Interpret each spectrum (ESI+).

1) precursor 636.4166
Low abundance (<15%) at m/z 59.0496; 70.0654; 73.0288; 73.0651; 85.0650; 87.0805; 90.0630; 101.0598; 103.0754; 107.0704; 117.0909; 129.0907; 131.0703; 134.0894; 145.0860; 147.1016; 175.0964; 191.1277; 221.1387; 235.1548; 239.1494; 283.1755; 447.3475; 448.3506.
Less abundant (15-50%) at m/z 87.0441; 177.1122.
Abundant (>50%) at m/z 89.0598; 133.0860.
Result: C28H62NO14+; most likely C28H58O14 as [M+NH4]+. No structure assigned. Class: Organooxygen compounds. It comes off at 3.4 min.
Structure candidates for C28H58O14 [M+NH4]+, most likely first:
  CCOCCOCCOCCOCCOCCOCCOCCOCCOCCOCCOCCOCCOCCO: 0.19
  OCCOCCOCCOCCOCCOCCOCCCCOCCOCCOCCOCCOCCOCCO (in silico): 0.13
  none of these: 0.68
Annotated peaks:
  59.0496: C3H7O+
  87.0441: C4H7O2+
  89.0598: C4H9O2+
  101.0598: C5H9O2+
  103.0754: C5H11O2+
  131.0703: C6H11O3+
  133.0860: C6H13O3+
  147.1016: C7H15O3+
  177.1122: C8H17O4+

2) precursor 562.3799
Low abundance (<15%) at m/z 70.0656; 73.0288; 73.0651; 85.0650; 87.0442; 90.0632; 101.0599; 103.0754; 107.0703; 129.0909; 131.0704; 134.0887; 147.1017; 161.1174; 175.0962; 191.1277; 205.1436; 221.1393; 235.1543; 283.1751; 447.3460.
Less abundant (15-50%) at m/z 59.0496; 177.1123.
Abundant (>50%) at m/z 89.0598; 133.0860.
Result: C25H56NO12+; most likely C25H52O12 as [M+NH4]+. No structure assigned. Class: Organooxygen compounds. It comes off at 3.4 min.
Structure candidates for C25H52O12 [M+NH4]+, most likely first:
  CC(C)OCCOCCOCCOCCOCCOCCOCCOCCOCCOCCOCCO: 0.06
  CCOCCOCCOCCOCCOCCOCCOCCOCCOCCOCCOCCOC: 0.05
  CC(COCCOCCOCCOCCOCCO)OCC(C)OCC(C)OCCOCCOCCO (in silico): 0.04
  none of these: 0.85
Annotated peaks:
  59.0496: C3H7O+
  87.0442: C4H7O2+
  89.0598: C4H9O2+
  101.0599: C5H9O2+
  103.0754: C5H11O2+
  131.0704: C6H11O3+
  133.0860: C6H13O3+
  147.1017: C7H15O3+
  177.1123: C8H17O4+

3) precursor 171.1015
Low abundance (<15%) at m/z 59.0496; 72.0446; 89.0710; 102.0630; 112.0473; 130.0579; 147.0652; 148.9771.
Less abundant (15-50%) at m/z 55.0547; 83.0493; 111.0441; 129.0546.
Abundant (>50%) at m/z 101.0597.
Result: The ion is C9H15O3+. It comes off at 3.6 min.
Structure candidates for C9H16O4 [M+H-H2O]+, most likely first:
  6-oxo-6-propoxyhexanoic acid, CCCOC(=O)CCCCC(=O)O: 0.11
  6-oxo-6-propan-2-yloxyhexanoic acid, CC(C)OC(=O)CCCCC(=O)O: 0.05
  none of these: 0.84
Annotated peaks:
  55.0547: C4H7+
  59.0496: C3H7O+
  83.0493: C5H7O+ loss of C4H8O2
  101.0597: C5H9O2+ loss of C4H6O
  111.0441: C6H7O2+ loss of C3H8O
  129.0546: C6H9O3+ loss of C3H6

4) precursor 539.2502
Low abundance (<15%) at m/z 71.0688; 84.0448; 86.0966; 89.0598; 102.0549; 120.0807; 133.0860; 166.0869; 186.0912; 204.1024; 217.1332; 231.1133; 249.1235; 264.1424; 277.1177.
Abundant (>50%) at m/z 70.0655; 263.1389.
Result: The ion is C28H35N4O7+. Class: Polypeptides. It comes off at 3.5 min.
Annotated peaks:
  70.0655: C4H8N+
  120.0807: C8H10N+
  231.1133: C13H15N2O2+
  249.1235: C13H17N2O3+
  263.1389: C14H19N2O3+

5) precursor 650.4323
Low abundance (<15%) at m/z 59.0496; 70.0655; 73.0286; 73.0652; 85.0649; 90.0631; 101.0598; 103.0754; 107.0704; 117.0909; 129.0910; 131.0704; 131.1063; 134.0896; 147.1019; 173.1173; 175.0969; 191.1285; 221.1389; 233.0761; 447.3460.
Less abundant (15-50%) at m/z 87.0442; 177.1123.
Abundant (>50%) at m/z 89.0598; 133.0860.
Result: C29H64NO14+; most likely C29H60O14 as [M+NH4]+. No structure assigned. Class: Organooxygen compounds. It comes off at 3.5 min.
Annotated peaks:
  59.0496: C3H7O+
  87.0442: C4H7O2+
  89.0598: C4H9O2+
  103.0754: C5H11O2+
  131.0704: C6H11O3+
  133.0860: C6H13O3+
  177.1123: C8H17O4+

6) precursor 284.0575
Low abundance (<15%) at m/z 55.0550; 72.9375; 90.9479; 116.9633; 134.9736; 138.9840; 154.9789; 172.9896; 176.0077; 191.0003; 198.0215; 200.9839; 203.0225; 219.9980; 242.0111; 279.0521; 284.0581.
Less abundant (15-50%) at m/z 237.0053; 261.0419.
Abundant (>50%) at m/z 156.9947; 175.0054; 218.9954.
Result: Not annotated. It comes off at 3.6 min.

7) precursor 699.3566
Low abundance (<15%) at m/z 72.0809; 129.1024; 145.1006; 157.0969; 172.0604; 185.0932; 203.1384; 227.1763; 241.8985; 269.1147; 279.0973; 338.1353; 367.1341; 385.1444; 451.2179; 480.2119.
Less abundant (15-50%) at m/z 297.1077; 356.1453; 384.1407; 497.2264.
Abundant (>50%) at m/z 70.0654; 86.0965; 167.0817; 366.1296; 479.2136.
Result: C31H51N6O12+; most likely C31H50N6O12 as [M+H]+. No structure assigned. It comes off at 3.3 min.
Annotated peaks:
  70.0654: C4H8N+
  86.0965: C5H12N+
  157.0969: C7H13N2O2+
  167.0817: C8H11N2O2+
  279.0973: C13H15N2O5+
  297.1077: C13H17N2O6+
  384.1407: C16H22N3O8+

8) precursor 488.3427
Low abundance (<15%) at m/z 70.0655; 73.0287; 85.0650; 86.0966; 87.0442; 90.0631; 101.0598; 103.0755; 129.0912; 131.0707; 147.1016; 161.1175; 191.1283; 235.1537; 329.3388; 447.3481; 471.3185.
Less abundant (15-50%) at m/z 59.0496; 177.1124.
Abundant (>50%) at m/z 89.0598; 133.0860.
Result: C22H50NO10+; most likely C22H46O10 as [M+NH4]+. No structure assigned. Class: Organooxygen compounds. It comes off at 3.5 min.
Structure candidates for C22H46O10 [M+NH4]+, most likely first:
  CCCOCCOCCOCCOCCOCCOCCOCCOCCOCCOC: 0.28
  COCCOCCOCCOCCOCCOCCOCCOCCOCCOC(C)C: 0.11
  none of these: 0.61
Annotated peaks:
  59.0496: C3H7O+
  87.0442: C4H7O2+
  89.0598: C4H9O2+
  103.0755: C5H11O2+
  129.0912: C7H13O2+
  133.0860: C6H13O3+
  147.1016: C7H15O3+
  177.1124: C8H17O4+
  191.1283: C9H19O4+

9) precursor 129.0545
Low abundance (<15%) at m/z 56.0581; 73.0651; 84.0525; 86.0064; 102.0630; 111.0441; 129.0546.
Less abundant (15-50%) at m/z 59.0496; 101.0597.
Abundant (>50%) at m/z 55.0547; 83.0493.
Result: The ion is C6H9O3+. Class: Lactones. Co-elutes with scan 3, which gives this ion as a fragment: possibly formed in the source. It comes off at 3.5 min.
Annotated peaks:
  55.0547: C4H7+ loss of C2H2O3
  59.0496: C3H7O+ loss of C3H2O2
  83.0493: C5H7O+ loss of CH2O2
  101.0597: C5H9O2+ loss of CO
  111.0441: C6H7O2+ loss of H2O
  129.0546: C6H9O3+ (precursor)

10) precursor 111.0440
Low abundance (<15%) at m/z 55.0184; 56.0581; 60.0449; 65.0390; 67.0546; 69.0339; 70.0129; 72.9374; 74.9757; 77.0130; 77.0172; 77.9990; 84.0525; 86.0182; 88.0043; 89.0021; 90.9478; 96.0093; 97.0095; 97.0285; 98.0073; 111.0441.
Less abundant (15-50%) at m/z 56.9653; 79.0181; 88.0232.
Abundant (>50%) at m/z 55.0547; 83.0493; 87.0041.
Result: The ion is C6H7O2+. Possibly formed in the source. It comes off at 3.6 min.
Annotated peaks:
  55.0184: C3H3O+ loss of C3H4O
  55.0547: C4H7+ loss of C2O2
  79.0181: C5H3O+ loss of CH4O
  83.0493: C5H7O+ loss of CO
  97.0285: C5H5O2+ loss of CH2
  111.0441: C6H7O2+ (precursor)

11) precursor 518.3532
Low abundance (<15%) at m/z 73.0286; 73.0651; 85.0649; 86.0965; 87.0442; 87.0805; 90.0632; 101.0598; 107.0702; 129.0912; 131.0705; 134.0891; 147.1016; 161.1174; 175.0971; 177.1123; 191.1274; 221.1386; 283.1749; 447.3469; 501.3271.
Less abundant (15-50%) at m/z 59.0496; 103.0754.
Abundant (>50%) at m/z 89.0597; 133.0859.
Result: C23H52NO11+; most likely C23H48O11 as [M+NH4]+. No structure assigned. It comes off at 3.3 min.
Annotated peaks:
  59.0496: C3H7O+
  87.0442: C4H7O2+
  89.0597: C4H9O2+
  101.0598: C5H9O2+
  103.0754: C5H11O2+
  133.0859: C6H13O3+
  147.1016: C7H15O3+
  161.1174: C8H17O3+
  177.1123: C8H17O4+
  191.1274: C9H19O4+

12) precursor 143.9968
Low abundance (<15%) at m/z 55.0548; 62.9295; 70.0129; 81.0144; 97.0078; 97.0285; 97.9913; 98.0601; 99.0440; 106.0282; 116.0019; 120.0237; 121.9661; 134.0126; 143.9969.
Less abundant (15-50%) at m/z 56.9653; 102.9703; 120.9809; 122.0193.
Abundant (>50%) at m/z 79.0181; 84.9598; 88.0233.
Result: Unassigned. It comes off at 3.5 min.

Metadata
Organism or sample type: Homo sapiens
Acquired on: Q Exactive
Preparation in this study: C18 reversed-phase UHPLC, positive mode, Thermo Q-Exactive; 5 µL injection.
Time: 10:00
Method: C18 reversed-phase, positive mode, Q Exactive
Project: SEED - - part 1 Jan 2018
